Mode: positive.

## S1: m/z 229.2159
75.045 : 0.05 [C3H7O2+ (loss of C11H22)] / 83.085 : 0.05 [C6H11+ (loss of C8H18O2)] / 85.101 : 0.12 [C6H13+ (loss of C8H16O2)] / 89.060 : 0.06 / 103.076 : 0.13 [C5H11O2+ (loss of C9H18)] / 109.102 : 0.08 [C8H13+ (loss of C6H16O2)] /
117.090 : 0.11 [C6H13O2+ (loss of C8H16)] / 118.095 : 0.04 / 121.099 : 0.04 / 131.085 : 0.05 / 199.000 : 0.04 / 205.013 : 0.04 /
211.208 : 0.04 / 229.216 : 1.00 [precursor]
Interpretation: Ion C14H29O2+, likely [M+H]+ of C14H28O2; structure open. Class: Fatty Acyls. Estimated probability 0.95. Retention time: 6.9 min.
Structure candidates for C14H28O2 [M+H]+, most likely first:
  Ethyl dodecanoate, CCCCCCCCCCCC(=O)OCC, p=36%
  Myristic acid, CCCCCCCCCCCCCC(=O)O, p=18%
  Dodecyl acetate, CCCCCCCCCCCCOC(C)=O, p=5%
  not listed, p=41%

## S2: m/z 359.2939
105.032 : 0.09 / 109.102 : 0.07 / 121.100 : 0.10 / 135.117 : 0.16 [C10H15+] / 149.132 : 0.18 [C11H17+] / 163.075 : 0.58 [C10H11O2+ (loss of C14H28)] /
163.149 : 0.18 [C12H19+ (loss of C12H20O2)] / 164.081 : 0.08 / 177.164 : 0.10 [C13H21+ (loss of C11H18O2)] / 195.138 : 0.10 [C12H19O2+ (loss of C12H20)] / 203.178 : 0.07 [C15H23+ (loss of C9H16O2)] / 209.153 : 0.08 [C13H21O2+ (loss of C11H18)] /
341.288 : 0.11 / 359.295 : 1.00 [precursor]
Interpretation: The ion is C24H39O2+. Class: Steroids and steroid derivatives. Estimated probability 1.00. Retention time: 6.1 min.

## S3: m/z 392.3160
109.101 : 0.10 [C8H13+] / 133.103 : 0.12 / 135.117 : 0.13 [C10H15+] / 147.115 : 0.16 / 161.135 : 0.12 / 217.195 : 0.12 [C16H25+ (loss of C8H17NO3)] /
221.153 : 0.15 [C14H21O2+ (loss of C10H21NO)] / 229.159 : 0.10 / 247.169 : 0.23 [C16H23O2+ (loss of C8H19NO)] / 357.278 : 0.66 [C24H37O2+ (loss of H2O + NH3)] / 358.277 : 0.14 / 374.306 : 0.81 [C24H40NO2+ (loss of H2O)] /
375.306 : 0.30 / 392.314 : 1.00 [precursor]
Interpretation: The ion is C24H42NO3+. Class: Steroids and steroid derivatives. Estimated probability 1.00. Retention time: 4.1 min.

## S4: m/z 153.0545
93.033 : 0.38 [C6H5O+ (loss of C2H4O2)] / 93.070 : 0.09 / 107.049 : 0.04 [C7H7O+ (loss of CH2O2)] / 110.035 : 0.05 / 111.043 : 0.22 [C6H7O2+ (loss of C2H2O)] / 113.962 : 0.04 /
125.039 : 0.08 / 125.060 : 0.77 [C7H9O2+ (loss of CO)] / 131.034 : 0.06 / 142.026 : 0.04 / 149.045 : 0.05 / 153.055 : 1.00 [precursor]
Interpretation: Best structure, with high confidence: Vanillin, COc1cc(C=O)ccc1O (C8H8O3, [M+H]+). Estimated probability 0.94. Retention time: 2.2 min.
Structure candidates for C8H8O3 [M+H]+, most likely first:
  Vanillin, COc1cc(C=O)ccc1O, p=94%
  not listed, p=6%

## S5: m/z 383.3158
81.069 : 0.73 [C6H9+] / 93.070 : 0.27 [C7H9+] / 95.085 : 1.00 [C7H11+] / 107.086 : 0.37 / 109.102 : 0.58 [C8H13+] / 121.100 : 0.79 [C9H13+] /
123.116 : 0.38 [C9H15+] / 135.117 : 0.65 [C10H15+] / 147.117 : 0.32 [C11H15+] / 149.133 : 0.33 / 161.131 : 0.41 / 287.272 : 0.96 [C21H35+ (loss of C2H8O4)] /
305.283 : 0.72 [C21H37O+ (loss of C2H6O3)] / 365.306 : 0.26
Interpretation: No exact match. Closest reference: Avocadene 2-acetate, C=CCCCCCCCCCCCC(O)CC(CO)OC(C)=O ([M+H]+ 329.2686), shifted by +54.0470 (+C4H6). So [M+H]+ of C23H42O4. The formula is firmer than the structure. Retention time: 7.2 min.

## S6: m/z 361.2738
81.033 : 0.46 [C5H5O+] / 95.050 : 0.46 / 95.087 : 0.16 / 107.049 : 0.16 [C7H7O+] / 133.097 : 0.10 / 135.118 : 0.13 /
149.131 : 0.12 [C11H17+] / 163.073 : 0.67 / 219.209 : 0.10 / 268.298 : 0.19 / 283.238 : 0.14 / 301.252 : 1.00 [C21H33O+ (loss of C2H4O2)] /
302.260 : 0.27 [C21H34O+•] / 361.277 : 0.19
Interpretation: The ion is C23H37O3+. Estimated probability 0.98. Retention time: 7.1 min.
Structure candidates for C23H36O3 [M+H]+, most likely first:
  3alpha-Acetyloxy-5alpha-pregnan-20-one, CC(=O)OC1CCC2(C)C(CCC3C2CCC2(C)C(C(C)=O)CCC32)C1, p=14%
  CC(=O)OC1CCC2C3CCC4CC(C(C)=O)CCC4(C)C3CCC12C, p=11%
  CC(=O)OC1CCCC2CCC3C4CCC(C(C)=O)C4(C)CCC3C21C, p=9%
  CC(=O)OC(C)C1CCC2C3CCC4CC(=O)CCC4(C)C3CCC12C, p=8%
  CC(=O)OC1(C)CCC2C(CCC3C2CCC2(C)C(C(C)=O)CCC32)C1, p=8%
  not listed, p=50%

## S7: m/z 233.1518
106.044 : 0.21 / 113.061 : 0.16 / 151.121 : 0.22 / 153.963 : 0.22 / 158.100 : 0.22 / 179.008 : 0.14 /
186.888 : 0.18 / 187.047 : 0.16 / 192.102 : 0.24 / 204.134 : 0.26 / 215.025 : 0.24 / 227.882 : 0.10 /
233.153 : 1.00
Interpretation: No confident match or formula. Retention time: 4.6 min.

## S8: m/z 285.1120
91.050 : 0.08 / 97.061 : 0.09 / 105.034 : 0.20 [C7H5O+ (loss of C10H12O3)] / 105.074 : 0.10 / 117.093 : 0.08 / 129.067 : 0.07 /
135.045 : 0.14 / 149.060 : 1.00 [C9H9O2+ (loss of C8H8O2)] / 150.066 : 0.18 / 163.078 : 0.66 / 164.080 : 0.06 / 201.024 : 0.06 /
201.055 : 0.34 [C12H9O3+ (loss of C5H8O)] / 267.217 : 0.09
Interpretation: The ion is C17H17O4+. Estimated probability 0.98. Retention time: 4.9 min.
Structure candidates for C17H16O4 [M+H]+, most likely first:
  CC(COC(=O)c1ccccc1)OC(=O)c1ccccc1, p=25%
  3,9-Dimethoxypterocarpan, COc1ccc2c(c1)OC1c3ccc(OC)cc3OCC21, p=12%
  not listed, p=63%

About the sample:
Source: Homo sapiens
Instrument: maXis
Material: feces
Dataset: Danone fermentation study
